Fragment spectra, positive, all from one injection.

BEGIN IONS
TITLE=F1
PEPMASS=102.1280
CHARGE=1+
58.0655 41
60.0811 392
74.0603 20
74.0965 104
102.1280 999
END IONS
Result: The ion is C6H16N+. RT 329 s. Energy setting: 30.

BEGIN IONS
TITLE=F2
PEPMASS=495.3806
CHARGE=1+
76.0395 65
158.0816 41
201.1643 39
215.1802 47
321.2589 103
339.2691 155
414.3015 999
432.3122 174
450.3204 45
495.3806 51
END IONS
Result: Ion C28H51N2O5+, likely [M+NH4]+ of C28H47NO5; structure open. RT 330 s. Energy setting: 30.
Structure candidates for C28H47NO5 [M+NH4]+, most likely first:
CCOC(=O)CNC(=O)CCC(C)C1CCC2C3CCC4CC(O)CCC4(C)C3CC(O)C12C (0.06)
CCOC(=O)CNC(=O)CCC(C)C1CCC2C3C(O)CC4CC(O)CCC4(C)C3CCC12C (0.06)
CCOC1CCC2(C)C(C1)CC(O)C1C2CCC2(C)C(C(C)CCC(=O)NCC(=O)O)CCC12 (in silico) (0.03)
none of these (0.85)

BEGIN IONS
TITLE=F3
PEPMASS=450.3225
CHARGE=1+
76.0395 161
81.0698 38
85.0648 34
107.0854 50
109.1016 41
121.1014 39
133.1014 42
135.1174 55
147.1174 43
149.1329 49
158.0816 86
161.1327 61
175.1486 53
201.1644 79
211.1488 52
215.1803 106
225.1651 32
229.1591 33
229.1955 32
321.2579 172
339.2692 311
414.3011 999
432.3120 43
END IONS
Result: Glycoursodeoxycholic acid, C26H43NO5, [M+H]+, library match (level 2). SMILES CC(CCC(=O)NCC(=O)O)C1CCC2C3C(O)CC4CC(O)CCC4(C)C3CCC12C Could also be glycodeoxycholic acid (CC(CCC(=O)NCC(=O)O)C1CCC2C3CCC4CC(O)CCC4(C)C3CC(O)C12C). RT 330 s. Energy setting: 30.

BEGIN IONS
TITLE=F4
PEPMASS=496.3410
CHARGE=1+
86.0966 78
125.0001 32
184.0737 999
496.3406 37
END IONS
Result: The ion is C24H51NO7P+. Likely class: Glycerophospholipids. RT 330 s. Energy setting: 30.

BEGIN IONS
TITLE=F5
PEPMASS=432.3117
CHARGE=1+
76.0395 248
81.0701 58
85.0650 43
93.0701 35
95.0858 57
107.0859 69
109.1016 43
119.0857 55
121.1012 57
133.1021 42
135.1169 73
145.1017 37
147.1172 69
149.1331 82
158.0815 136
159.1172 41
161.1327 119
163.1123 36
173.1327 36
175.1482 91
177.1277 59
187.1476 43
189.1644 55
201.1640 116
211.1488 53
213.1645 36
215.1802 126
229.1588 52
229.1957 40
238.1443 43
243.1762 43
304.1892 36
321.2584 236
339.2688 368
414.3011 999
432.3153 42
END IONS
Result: The ion is C26H42NO4+. Likely class: Steroids and steroid derivatives. RT 331 s. Energy setting: 30.

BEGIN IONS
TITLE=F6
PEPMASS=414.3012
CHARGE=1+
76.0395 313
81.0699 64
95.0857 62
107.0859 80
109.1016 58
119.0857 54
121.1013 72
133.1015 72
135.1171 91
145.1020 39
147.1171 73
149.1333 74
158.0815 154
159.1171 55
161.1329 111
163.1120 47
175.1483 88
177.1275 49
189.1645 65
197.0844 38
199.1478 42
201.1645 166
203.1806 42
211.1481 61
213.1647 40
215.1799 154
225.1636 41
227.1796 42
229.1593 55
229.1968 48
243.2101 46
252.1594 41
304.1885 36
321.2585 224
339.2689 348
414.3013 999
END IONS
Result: The ion is C26H40NO3+. RT 331 s. Energy setting: 30.

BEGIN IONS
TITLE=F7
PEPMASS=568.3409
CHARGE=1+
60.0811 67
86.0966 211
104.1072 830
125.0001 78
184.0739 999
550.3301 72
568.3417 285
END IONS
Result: Lipid: LPC 22:6 (C30H50NO7P, [M+H]+). RT 331 s. Energy setting: 30.

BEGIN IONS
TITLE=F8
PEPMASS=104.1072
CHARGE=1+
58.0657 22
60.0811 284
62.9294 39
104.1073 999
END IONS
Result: The ion is C5H14NO+. Likely class: Organonitrogen compounds. Possibly formed in the source. RT 332 s. Energy setting: 30.

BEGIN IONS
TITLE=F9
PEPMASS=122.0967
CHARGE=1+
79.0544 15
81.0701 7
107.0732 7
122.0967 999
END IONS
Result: The ion is C8H12N+. RT 333 s. Energy setting: 30.

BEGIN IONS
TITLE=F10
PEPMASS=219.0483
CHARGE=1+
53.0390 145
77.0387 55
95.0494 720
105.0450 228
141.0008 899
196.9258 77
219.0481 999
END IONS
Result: Ion C12H11O2S+, likely [M+H]+ of C12H10O2S; structure open. RT 333 s. Energy setting: 30.
Structure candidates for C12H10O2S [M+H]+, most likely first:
Diphenylsulfone, O=S(=O)(c1ccccc1)c1ccccc1 (0.45)
none of these (0.55)

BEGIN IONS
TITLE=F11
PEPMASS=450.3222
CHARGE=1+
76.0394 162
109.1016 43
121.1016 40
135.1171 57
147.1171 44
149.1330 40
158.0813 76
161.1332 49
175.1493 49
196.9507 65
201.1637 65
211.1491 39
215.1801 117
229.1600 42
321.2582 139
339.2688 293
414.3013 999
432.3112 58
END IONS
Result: Neutral formula C26H43NO5 ([M+H]+); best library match Glycoursodeoxycholic acid, SMILES CC(CCC(=O)NCC(=O)O)C1CCC2C3C(O)CC4CC(O)CCC4(C)C3CCC12C. The spectrum does not separate it from glycodeoxycholic acid (CC(CCC(=O)NCC(=O)O)C1CCC2C3CCC4CC(O)CCC4(C)C3CC(O)C12C). RT 334 s. Energy setting: 30.

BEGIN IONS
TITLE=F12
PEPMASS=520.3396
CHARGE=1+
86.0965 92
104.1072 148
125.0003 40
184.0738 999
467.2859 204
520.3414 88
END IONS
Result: lysophosphatidylcholine; LPC 18:2; C26H50NO7P; [M+H]+. RT 334 s. Energy setting: 30.

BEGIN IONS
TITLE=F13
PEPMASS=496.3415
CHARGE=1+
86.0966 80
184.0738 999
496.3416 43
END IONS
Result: Lipid: LPC 16:0 (C24H50NO7P, [M+H]+). RT 334 s. Energy setting: 30.

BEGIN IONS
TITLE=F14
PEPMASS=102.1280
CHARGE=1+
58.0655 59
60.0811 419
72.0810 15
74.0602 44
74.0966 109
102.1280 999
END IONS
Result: The ion is C6H16N+. Likely class: Organonitrogen compounds. RT 335 s. Energy setting: 30.

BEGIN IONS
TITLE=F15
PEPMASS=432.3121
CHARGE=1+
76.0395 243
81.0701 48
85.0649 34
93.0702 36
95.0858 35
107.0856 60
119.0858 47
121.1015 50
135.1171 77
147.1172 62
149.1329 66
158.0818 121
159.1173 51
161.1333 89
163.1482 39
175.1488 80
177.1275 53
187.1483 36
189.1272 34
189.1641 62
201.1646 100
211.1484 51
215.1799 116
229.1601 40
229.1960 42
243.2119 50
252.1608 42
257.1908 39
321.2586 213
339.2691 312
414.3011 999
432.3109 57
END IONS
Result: Putatively Glycoursodeoxycholic acid (C26H43NO5, [M+H-H2O]+): CC12CCC(O)CC1CC(O)C1C2CCC2(C)C(C(C)CCC(=O)NCC(=O)O)CCC12. RT 335 s. Energy setting: 30.

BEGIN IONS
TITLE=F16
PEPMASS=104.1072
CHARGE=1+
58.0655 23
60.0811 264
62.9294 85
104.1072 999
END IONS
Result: The ion is C5H14NO+. Possibly formed in the source. RT 335 s. Energy setting: 30.

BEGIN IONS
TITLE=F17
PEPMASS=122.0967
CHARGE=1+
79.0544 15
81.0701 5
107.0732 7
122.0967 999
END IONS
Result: The ion is C8H12N+. RT 336 s. Energy setting: 30.

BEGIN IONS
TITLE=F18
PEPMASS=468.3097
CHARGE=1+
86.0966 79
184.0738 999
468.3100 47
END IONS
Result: LPC 14:0, C22H46NO7P, [M+H]+ (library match). RT 336 s. Energy setting: 30.

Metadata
Acquired on: Thermo Q Exactive Plus Orbitrap
Run type: pooled QC
Method: HILIC, positive mode
Sample metadata: material: Jejunum
Data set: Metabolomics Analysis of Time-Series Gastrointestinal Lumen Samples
